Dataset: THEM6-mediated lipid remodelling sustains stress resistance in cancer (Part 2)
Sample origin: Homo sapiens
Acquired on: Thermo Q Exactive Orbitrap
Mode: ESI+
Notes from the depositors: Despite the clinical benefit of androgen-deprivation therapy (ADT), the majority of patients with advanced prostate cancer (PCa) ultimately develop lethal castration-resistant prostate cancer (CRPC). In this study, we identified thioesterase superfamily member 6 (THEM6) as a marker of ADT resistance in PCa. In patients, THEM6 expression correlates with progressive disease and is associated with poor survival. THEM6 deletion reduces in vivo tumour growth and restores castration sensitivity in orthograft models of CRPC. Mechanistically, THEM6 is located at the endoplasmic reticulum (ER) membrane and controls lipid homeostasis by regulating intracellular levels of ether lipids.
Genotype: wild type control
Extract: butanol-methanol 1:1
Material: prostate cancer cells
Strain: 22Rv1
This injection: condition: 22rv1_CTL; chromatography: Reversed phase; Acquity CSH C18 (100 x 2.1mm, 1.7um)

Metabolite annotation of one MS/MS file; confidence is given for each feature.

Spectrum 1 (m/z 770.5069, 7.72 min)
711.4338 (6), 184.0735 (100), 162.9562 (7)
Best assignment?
Unknown.

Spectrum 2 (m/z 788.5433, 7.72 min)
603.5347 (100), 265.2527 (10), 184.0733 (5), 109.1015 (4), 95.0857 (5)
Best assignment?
PS 36:2, C42H78NO10P, [M+H]+; phosphatidylserine by its class-specific fragments.
Peak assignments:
  m/z 603.5347 C39H71O4+
  m/z 265.2527 C18H33O+
  m/z 95.0857 C7H11+

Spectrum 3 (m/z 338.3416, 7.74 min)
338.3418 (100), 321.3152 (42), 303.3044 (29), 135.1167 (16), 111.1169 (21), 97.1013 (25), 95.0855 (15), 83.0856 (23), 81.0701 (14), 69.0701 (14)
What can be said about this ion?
Lipid FA 22:1 amide (C22H43NO, [M+H]+), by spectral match. Belongs to fatty acid amide.
Peak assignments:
  m/z 338.3418 precursor
  m/z 321.3152 C22H41O+
  m/z 303.3044 C22H39+
  m/z 135.1167 C10H15+
  m/z 111.1169 C8H15+
  m/z 97.1013 C7H13+
  m/z 95.0855 C7H11+
  m/z 83.0856 C6H11+
  m/z 81.0701 C6H9+
  m/z 69.0701 C5H9+

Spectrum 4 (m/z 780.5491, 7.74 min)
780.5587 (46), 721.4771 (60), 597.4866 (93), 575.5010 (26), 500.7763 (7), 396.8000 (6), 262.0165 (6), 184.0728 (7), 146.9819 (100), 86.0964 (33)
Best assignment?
C42H80NNaO8P+; most likely C42H80NO8P as [M+Na]+. No structure assigned. Likely class: Glycerophospholipids. Confidence 0.97.
Peak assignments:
  m/z 780.5587 precursor
  m/z 721.4771 C39H71NaO8P+
  m/z 575.5010 C35H68NaO4+
  m/z 146.9819 C2H5NaO4P+
  m/z 86.0964 C5H12N+

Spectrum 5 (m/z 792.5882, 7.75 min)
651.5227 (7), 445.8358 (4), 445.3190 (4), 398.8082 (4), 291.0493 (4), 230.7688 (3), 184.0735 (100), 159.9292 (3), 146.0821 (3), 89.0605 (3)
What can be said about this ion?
Lipid: PC O-38:6 (C46H82NO7P, [M+H]+). Sum composition; the individual chains are not resolved.
Peak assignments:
  m/z 184.0735 C5H15NO4P+
